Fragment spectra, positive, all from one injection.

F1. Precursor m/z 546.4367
strong (>30%): 93.070 [C7H9+] 111.117 [C8H15+] 133.101 [C10H13+] 151.112 [C10H15O+] 199.169 [C12H23O2+]
medium (5-30%): 81.070 [C6H9+] 85.065 [C5H9O+] 89.060 91.054 [C7H7+] 95.049 [C6H7O+] 95.086 [C7H11+] 105.070 [C8H9+] 107.085 [C8H11+] 109.101 [C8H13+] 119.086 [C9H11+] 135.117 [C10H15+] 145.123 [C8H17O2+] 153.091 [C9H13O2+] 159.117 [C12H15+] 165.091 [C10H13O2+] 171.138 [C10H19O2+] 343.246
Result: Tentative composition C30H60NO7+. Confidence 0.64. Observed at 688 s.

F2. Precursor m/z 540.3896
strong (>30%): 111.117 [C8H15+] 199.169 [C12H23O2+]
medium (5-30%): 93.070 [C7H9+] 121.065 [C8H9O+] 135.080 [C9H11O+]
weak (<5%): 81.070 89.060 95.086 107.049 109.101 186.149 [C10H20NO2+]
Result: Tentative composition C30H54NO7+. Confidence 0.72. Observed at 690 s.

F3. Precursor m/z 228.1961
strong (>30%): 81.070 [C6H9+] 83.086 [C6H11+] 95.086 [C7H11+] 109.101 [C8H13+] 175.148 [C13H19+ (2 H2O + NH3 lost)] 193.159 [C13H21O+ (H2O + NH3 lost)]
medium (5-30%): 93.070 [C7H9+] 97.065 [C6H9O+] 97.101 [C7H13+] 107.085 [C8H11+] 111.080 [C7H11O+] 119.086 [C9H11+] 121.101 123.117 [C9H15+] 133.101 [C10H13+ (C3H13NO2 lost)] 135.117 [C10H15+ (C3H11NO2 lost)] 137.096 147.117 [C11H15+ (C2H11NO2 lost)] 149.133 [C11H17+ (C2H9NO2 lost)] 151.148 [C11H19+ (C2H7NO2 lost)] 211.170 [C13H23O2+ (NH3 lost)] 228.196 [C13H26NO2+ precursor]
Result: The ion is C13H26NO2+. Likely class: Fatty Acyls. Confidence 1.00. Observed at 691 s.

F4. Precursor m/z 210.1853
strong (>30%): 210.185 [C13H24NO+ precursor]
medium (5-30%): 81.070 [C6H9+] 83.085 [C6H11+] 95.086 [C7H11+] 109.101 [C8H13+]
weak (<5%): 79.054 [C6H7+] 93.070 [C7H9+] 97.101 [C7H13+] 107.085 [C8H11+] 111.080 [C7H11O+ (C6H13N lost)] 114.091 [C6H12NO+ (C7H12 lost)] 119.086 121.101 133.101 [C10H13+ (C3H11NO lost)] 147.116 [C11H15+ (C2H9NO lost)] 149.132 [C11H17+ (C2H7NO lost)] 163.148 [C12H19+ (CH5NO lost)] 168.077 175.148 [C13H19+ (H2O + NH3 lost)] 182.190 [C12H24N+ (CO lost)] 192.174 [C13H22N+ (H2O lost)] 193.159 [C13H21O+ (NH3 lost)]
Result: The ion is C13H24NO+. Confidence 1.00. Observed at 692 s.

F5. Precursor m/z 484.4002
strong (>30%): 111.117 [C8H15+] 145.101 [C11H13+] 159.117 [C12H15+] 161.132 [C12H17+] 201.164 [C15H21+] 257.211 [C15H29O3+]
medium (5-30%): 81.070 [C6H9+] 83.086 [C6H11+] 91.054 [C7H7+] 93.070 [C7H9+] 95.086 [C7H11+] 105.070 [C8H9+] 107.085 [C8H11+] 109.101 [C8H13+] 119.085 [C9H11+] 121.101 133.101 [C10H13+] 173.133 [C13H17+] 199.169 [C12H23O2+] 214.180 [C12H24NO2+] 219.175 [C15H23O+] 271.227 [C16H31O3+]
Result: Tentative composition C28H54NO5+. Confidence 0.65. Observed at 694 s.

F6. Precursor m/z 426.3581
strong (>30%): 111.117 [C8H15+] 210.185 [C13H24NO+]
medium (5-30%): 95.086 [C7H11+] 199.169 [C12H23O2+]
weak (<5%): 81.070 [C6H9+] 83.086 [C6H11+] 109.101 [C8H13+] 175.148 [C13H19+] 193.158 211.188 228.196 [C13H26NO2+]
Result: Tentative composition C25H48NO4+. Confidence 0.63. Observed at 695 s.

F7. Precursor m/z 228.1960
strong (>30%): 81.070 [C6H9+] 83.086 [C6H11+] 95.086 [C7H11+] 109.101 [C8H13+] 175.148 [C13H19+ (2 H2O + NH3 lost)]
medium (5-30%): 85.065 [C5H9O+] 93.070 [C7H9+] 97.065 [C6H9O+] 97.101 [C7H13+] 107.086 [C8H11+] 111.080 [C7H11O+] 119.086 [C9H11+] 123.117 [C9H15+] 133.101 [C10H13+ (C3H13NO2 lost)] 135.117 [C10H15+ (C3H11NO2 lost)] 137.096 147.117 [C11H15+ (C2H11NO2 lost)] 149.132 [C11H17+ (C2H9NO2 lost)] 151.148 [C11H19+ (C2H7NO2 lost)] 193.159 [C13H21O+ (H2O + NH3 lost)] 211.169 [C13H23O2+ (NH3 lost)] 228.196 [C13H26NO2+ precursor]
Result: The ion is C13H26NO2+. Likely class: Fatty Acyls. Confidence 1.00. Observed at 697 s.

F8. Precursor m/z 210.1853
strong (>30%): 210.185 [C13H24NO+ precursor]
medium (5-30%): 81.070 [C6H9+] 83.086 [C6H11+] 95.086 [C7H11+] 109.101 [C8H13+]
weak (<5%): 79.054 [C6H7+] 84.081 [C5H10N+] 91.054 [C7H7+] 93.070 [C7H9+] 97.065 [C6H9O+] 97.101 [C7H13+] 98.096 [C6H12N+] 105.070 [C8H9+] 107.085 [C8H11+] 111.080 [C7H11O+ (C6H13N lost)] 119.086 121.101 133.101 [C10H13+ (C3H11NO lost)] 163.148 [C12H19+ (CH5NO lost)] 175.148 [C13H19+ (H2O + NH3 lost)] 182.190 [C12H24N+ (CO lost)] 192.175 [C13H22N+ (H2O lost)]
Result: The ion is C13H24NO+. Confidence 1.00. May be an in-source fragment of F6. Observed at 698 s.

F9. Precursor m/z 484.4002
strong (>30%): 95.086 [C7H11+] 257.211 [C15H29O3+]
medium (5-30%): 81.070 [C6H9+] 83.086 [C6H11+] 85.065 [C5H9O+] 85.101 [C6H13+] 89.060 93.070 [C7H9+] 107.086 [C8H11+] 109.101 [C8H13+] 111.117 [C8H15+] 119.086 [C9H11+] 123.117 [C9H15+] 133.101 [C10H13+] 135.117 [C10H15+] 175.148 [C13H19+] 201.165 [C15H21+] 210.186 [C13H24NO+] 228.196 [C13H26NO2+] 271.228 305.210 484.394 [C28H54NO5+ precursor]
Result: The ion is C28H54NO5+. Likely class: Glycerolipids. Confidence 0.96. Observed at 700 s.

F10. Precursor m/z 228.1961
strong (>30%): 81.070 [C6H9+] 83.086 [C6H11+] 95.086 [C7H11+] 109.101 [C8H13+] 175.148 [C13H19+ (2 H2O + NH3 lost)] 193.159 [C13H21O+ (H2O + NH3 lost)]
medium (5-30%): 93.070 [C7H9+] 97.065 [C6H9O+] 97.101 [C7H13+] 105.070 [C8H9+] 107.086 [C8H11+] 111.080 [C7H11O+] 119.086 [C9H11+] 123.117 [C9H15+] 133.101 [C10H13+ (C3H13NO2 lost)] 135.117 [C10H15+ (C3H11NO2 lost)] 137.096 147.117 [C11H15+ (C2H11NO2 lost)] 149.132 [C11H17+ (C2H9NO2 lost)] 151.148 [C11H19+ (C2H7NO2 lost)] 211.169 [C13H23O2+ (NH3 lost)] 228.196 [C13H26NO2+ precursor]
Result: The ion is C13H26NO2+. Likely class: Fatty Acyls. Confidence 1.00. Observed at 702 s.

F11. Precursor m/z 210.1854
strong (>30%): 210.185 [C13H24NO+ precursor]
medium (5-30%): 81.070 [C6H9+] 83.086 [C6H11+] 95.086 [C7H11+] 109.101 [C8H13+]
weak (<5%): 79.054 [C6H7+] 84.081 [C5H10N+] 85.065 [C5H9O+] 93.070 [C7H9+] 97.065 [C6H9O+] 97.101 [C7H13+] 98.096 [C6H12N+] 107.085 [C8H11+] 111.081 [C7H11O+ (C6H13N lost)] 114.091 [C6H12NO+ (C7H12 lost)] 121.101 133.101 [C10H13+ (C3H11NO lost)] 163.148 [C12H19+ (CH5NO lost)] 175.148 [C13H19+ (H2O + NH3 lost)] 182.191 [C12H24N+ (CO lost)] 192.175 [C13H22N+ (H2O lost)] 193.159 [C13H21O+ (NH3 lost)]
Result: The ion is C13H24NO+. Confidence 1.00. Observed at 704 s.

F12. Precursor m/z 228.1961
strong (>30%): 81.070 [C6H9+] 83.086 [C6H11+] 95.086 [C7H11+] 109.101 [C8H13+] 175.148 [C13H19+ (2 H2O + NH3 lost)] 193.159 [C13H21O+ (H2O + NH3 lost)]
medium (5-30%): 93.070 [C7H9+] 97.065 [C6H9O+] 97.101 [C7H13+] 105.070 [C8H9+] 107.086 [C8H11+] 111.080 [C7H11O+] 119.085 [C9H11+] 121.101 133.101 [C10H13+ (C3H13NO2 lost)] 135.117 [C10H15+ (C3H11NO2 lost)] 137.096 147.117 [C11H15+ (C2H11NO2 lost)] 149.132 [C11H17+ (C2H9NO2 lost)] 151.148 [C11H19+ (C2H7NO2 lost)] 211.169 [C13H23O2+ (NH3 lost)] 228.196 [C13H26NO2+ precursor]
Result: The ion is C13H26NO2+. Likely class: Fatty Acyls. Confidence 1.00. Observed at 708 s.

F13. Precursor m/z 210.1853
strong (>30%): 210.185 [C13H24NO+ precursor]
medium (5-30%): 81.070 [C6H9+] 83.086 [C6H11+] 93.070 [C7H9+] 95.085 [C7H11+] 109.101 [C8H13+]
weak (<5%): 84.081 [C5H10N+] 97.065 [C6H9O+] 97.101 [C7H13+] 98.097 [C6H12N+] 107.085 [C8H11+] 111.080 [C7H11O+ (C6H13N lost)] 119.085 121.101 133.101 [C10H13+ (C3H11NO lost)] 140.107 [C8H14NO+ (C5H10 lost)] 147.117 [C11H15+ (C2H9NO lost)] 150.066 163.148 [C12H19+ (CH5NO lost)] 168.077 175.148 [C13H19+ (H2O + NH3 lost)] 192.175 [C13H22N+ (H2O lost)]
Result: The ion is C13H24NO+. Confidence 1.00. Observed at 709 s.

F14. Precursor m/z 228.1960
strong (>30%): 81.070 [C6H9+] 83.086 [C6H11+] 95.086 [C7H11+] 109.101 [C8H13+] 175.148 [C13H19+ (2 H2O + NH3 lost)]
medium (5-30%): 93.070 [C7H9+] 97.065 [C6H9O+] 97.101 [C7H13+] 105.070 [C8H9+] 107.086 [C8H11+] 111.081 [C7H11O+] 119.086 [C9H11+] 123.117 [C9H15+] 133.101 [C10H13+ (C3H13NO2 lost)] 135.117 [C10H15+ (C3H11NO2 lost)] 137.096 147.117 [C11H15+ (C2H11NO2 lost)] 149.133 [C11H17+ (C2H9NO2 lost)] 151.148 [C11H19+ (C2H7NO2 lost)] 193.159 [C13H21O+ (H2O + NH3 lost)] 211.169 [C13H23O2+ (NH3 lost)] 228.196 [C13H26NO2+ precursor]
Result: The ion is C13H26NO2+. Likely class: Fatty Acyls. Confidence 1.00. Observed at 713 s.

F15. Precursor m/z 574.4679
strong (>30%): 93.070 [C7H9+] 111.117 [C8H15+] 133.101 [C10H13+] 151.112 [C10H15O+]
medium (5-30%): 89.059 91.054 [C7H7+] 97.065 [C6H9O+] 105.070 [C8H9+] 107.085 [C8H11+] 109.101 [C8H13+] 119.085 [C9H11+] 129.127 [C8H17O+] 153.090 [C9H13O2+] 173.153 [C10H21O2+] 199.169 [C12H23O2+] 227.201 [C14H27O2+] 272.807
weak (<5%): 123.961 137.148
Result: Tentative composition C32H64NO7+. This ion alone may not settle the call. Confidence 0.77. Observed at 715 s.

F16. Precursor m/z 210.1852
strong (>30%): 210.185 [C13H24NO+ precursor]
medium (5-30%): 81.070 [C6H9+] 83.086 [C6H11+] 95.085 [C7H11+] 109.101 [C8H13+]
weak (<5%): 79.054 [C6H7+] 85.065 [C5H9O+] 91.054 [C7H7+] 93.070 [C7H9+] 97.101 [C7H13+] 98.097 [C6H12N+] 107.086 [C8H11+] 119.085 121.101 126.091 [C7H12NO+ (C6H12 lost)] 133.101 [C10H13+ (C3H11NO lost)] 147.117 [C11H15+ (C2H9NO lost)] 163.148 [C12H19+ (CH5NO lost)] 168.077 175.148 [C13H19+ (H2O + NH3 lost)] 192.175 [C13H22N+ (H2O lost)] 193.159 [C13H21O+ (NH3 lost)]
Result: The ion is C13H24NO+. Confidence 1.00. Observed at 717 s.

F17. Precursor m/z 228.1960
strong (>30%): 81.070 [C6H9+] 83.086 [C6H11+] 95.086 [C7H11+] 109.101 [C8H13+] 175.148 [C13H19+ (2 H2O + NH3 lost)]
medium (5-30%): 93.070 [C7H9+] 97.065 [C6H9O+] 97.101 [C7H13+] 105.070 [C8H9+] 107.085 [C8H11+] 111.080 [C7H11O+] 119.086 [C9H11+] 123.117 [C9H15+] 133.101 [C10H13+ (C3H13NO2 lost)] 135.117 [C10H15+ (C3H11NO2 lost)] 137.096 147.117 [C11H15+ (C2H11NO2 lost)] 149.132 [C11H17+ (C2H9NO2 lost)] 151.148 [C11H19+ (C2H7NO2 lost)] 193.159 [C13H21O+ (H2O + NH3 lost)] 211.169 [C13H23O2+ (NH3 lost)] 228.196 [C13H26NO2+ precursor]
Result: The ion is C13H26NO2+. Likely class: Fatty Acyls. Confidence 1.00. Observed at 719 s.

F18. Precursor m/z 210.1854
strong (>30%): 210.185 [C13H24NO+ precursor]
medium (5-30%): 81.070 [C6H9+] 95.086 [C7H11+] 109.101 [C8H13+] 168.077
weak (<5%): 79.054 [C6H7+] 83.086 [C6H11+] 91.054 [C7H7+] 93.070 [C7H9+] 97.065 [C6H9O+] 97.101 [C7H13+] 107.085 [C8H11+] 119.085 121.101 126.091 [C7H12NO+ (C6H12 lost)] 133.101 [C10H13+ (C3H11NO lost)] 147.116 [C11H15+ (C2H9NO lost)] 163.148 [C12H19+ (CH5NO lost)] 169.127 175.148 [C13H19+ (H2O + NH3 lost)] 182.191 [C12H24N+ (CO lost)] 192.175 [C13H22N+ (H2O lost)]
Result: The ion is C13H24NO+. Confidence 1.00. Observed at 722 s.

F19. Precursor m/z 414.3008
strong (>30%): 105.034 [C7H5O+] 187.112 [C13H15O+] 228.196 [C13H26NO2+]
medium (5-30%): 81.070 [C6H9+] 83.086 [C6H11+] 95.049 [C6H7O+] 95.086 [C7H11+] 97.101 [C7H13+] 109.101 [C8H13+] 119.086 [C9H11+] 133.101 [C10H13+] 175.148 [C13H19+] 193.159 [C13H21O+] 211.169 [C13H23O2+]
weak (<5%): 93.070 111.081 135.117 169.102 210.185 229.181
Result: The ion is C26H40NO3+. Confidence 0.99. Observed at 723 s.

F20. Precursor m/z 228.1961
strong (>30%): 81.070 [C6H9+] 83.086 [C6H11+] 95.086 [C7H11+] 109.101 [C8H13+] 175.148 [C13H19+ (2 H2O + NH3 lost)]
medium (5-30%): 85.065 [C5H9O+] 93.070 [C7H9+] 97.065 [C6H9O+] 97.101 [C7H13+] 105.070 [C8H9+] 107.086 [C8H11+] 111.080 [C7H11O+] 119.085 [C9H11+] 123.117 [C9H15+] 133.101 [C10H13+ (C3H13NO2 lost)] 137.096 147.117 [C11H15+ (C2H11NO2 lost)] 149.132 [C11H17+ (C2H9NO2 lost)] 151.148 [C11H19+ (C2H7NO2 lost)] 193.159 [C13H21O+ (H2O + NH3 lost)] 211.169 [C13H23O2+ (NH3 lost)] 228.196 [C13H26NO2+ precursor]
Result: The ion is C13H26NO2+. Likely class: Fatty Acyls. Confidence 1.00. Observed at 725 s.

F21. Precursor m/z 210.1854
strong (>30%): 210.185 [C13H24NO+ precursor]
medium (5-30%): 81.070 [C6H9+] 95.085 [C7H11+] 109.101 [C8H13+] 168.077
weak (<5%): 83.085 [C6H11+] 84.081 [C5H10N+] 93.070 [C7H9+] 97.065 [C6H9O+] 97.101 [C7H13+] 98.096 [C6H12N+] 107.085 [C8H11+] 111.080 [C7H11O+ (C6H13N lost)] 119.085 121.101 147.118 [C11H15+ (C2H9NO lost)] 150.066 163.148 [C12H19+ (CH5NO lost)] 175.148 [C13H19+ (H2O + NH3 lost)] 182.189 192.174 [C13H22N+ (H2O lost)] 193.158
Result: The ion is C13H24NO+. Confidence 1.00. Observed at 728 s.

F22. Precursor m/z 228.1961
strong (>30%): 81.070 [C6H9+] 83.086 [C6H11+] 95.086 [C7H11+] 109.101 [C8H13+] 175.148 [C13H19+ (2 H2O + NH3 lost)]
medium (5-30%): 93.070 [C7H9+] 97.065 [C6H9O+] 97.101 [C7H13+] 105.070 [C8H9+] 107.086 [C8H11+] 111.080 [C7H11O+] 119.086 [C9H11+] 123.117 [C9H15+] 133.101 [C10H13+ (C3H13NO2 lost)] 137.096 147.117 [C11H15+ (C2H11NO2 lost)] 149.132 [C11H17+ (C2H9NO2 lost)] 151.148 [C11H19+ (C2H7NO2 lost)] 163.965 193.159 [C13H21O+ (H2O + NH3 lost)] 211.169 [C13H23O2+ (NH3 lost)] 228.196 [C13H26NO2+ precursor]
Result: The ion is C13H26NO2+. Likely class: Fatty Acyls. Confidence 1.00. Observed at 730 s.

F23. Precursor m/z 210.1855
strong (>30%): 210.185 [C13H24NO+ precursor]
medium (5-30%): 81.070 [C6H9+] 83.085 [C6H11+] 95.085 [C7H11+] 109.101 [C8H13+] 168.077
weak (<5%): 79.054 [C6H7+] 91.054 [C7H7+] 93.070 [C7H9+] 97.065 [C6H9O+] 97.101 [C7H13+] 107.086 [C8H11+] 111.081 [C7H11O+ (C6H13N lost)] 119.085 121.101 126.091 [C7H12NO+ (C6H12 lost)] 133.101 [C10H13+ (C3H11NO lost)] 150.066 151.086 163.148 [C12H19+ (CH5NO lost)] 175.148 [C13H19+ (H2O + NH3 lost)] 192.174 [C13H22N+ (H2O lost)]
Result: The ion is C13H24NO+. Confidence 1.00. Observed at 733 s.

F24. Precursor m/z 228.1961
strong (>30%): 81.070 [C6H9+] 83.086 [C6H11+] 95.086 [C7H11+] 109.101 [C8H13+] 175.148 [C13H19+ (2 H2O + NH3 lost)] 193.159 [C13H21O+ (H2O + NH3 lost)]
medium (5-30%): 93.070 [C7H9+] 97.065 [C6H9O+] 97.101 [C7H13+] 105.070 [C8H9+] 111.081 [C7H11O+] 119.086 [C9H11+] 119.975 123.117 [C9H15+] 133.101 [C10H13+ (C3H13NO2 lost)] 137.096 147.117 [C11H15+ (C2H11NO2 lost)] 149.133 [C11H17+ (C2H9NO2 lost)] 151.148 [C11H19+ (C2H7NO2 lost)] 163.965 211.170 [C13H23O2+ (NH3 lost)] 228.196 [C13H26NO2+ precursor]
Result: The ion is C13H26NO2+. Likely class: Fatty Acyls. Confidence 1.00. Observed at 735 s.

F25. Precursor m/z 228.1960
strong (>30%): 81.070 [C6H9+] 83.086 [C6H11+] 95.086 [C7H11+] 97.101 [C7H13+] 109.101 [C8H13+] 175.148 [C13H19+ (2 H2O + NH3 lost)]
medium (5-30%): 93.070 [C7H9+] 97.065 [C6H9O+] 105.070 [C8H9+] 107.086 [C8H11+] 111.081 [C7H11O+] 119.086 [C9H11+] 121.101 123.117 [C9H15+] 133.101 [C10H13+ (C3H13NO2 lost)] 137.096 147.117 [C11H15+ (C2H11NO2 lost)] 149.133 [C11H17+ (C2H9NO2 lost)] 151.148 [C11H19+ (C2H7NO2 lost)] 193.159 [C13H21O+ (H2O + NH3 lost)] 211.170 [C13H23O2+ (NH3 lost)] 228.196 [C13H26NO2+ precursor]
Result: The ion is C13H26NO2+. Likely class: Fatty Acyls. Confidence 1.00. Observed at 740 s.

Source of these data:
Source given for the study: environmental samples
Acquired on: Q Exactive
Preparation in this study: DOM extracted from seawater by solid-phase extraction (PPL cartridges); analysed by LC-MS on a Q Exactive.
Run details: material: coral reef seawater dissolved organic matter; method: Q Exactive LC-MS; extract: solid-phase extraction (PPL); setting: coral reef
Study: DOM - Curacao Coral Reef
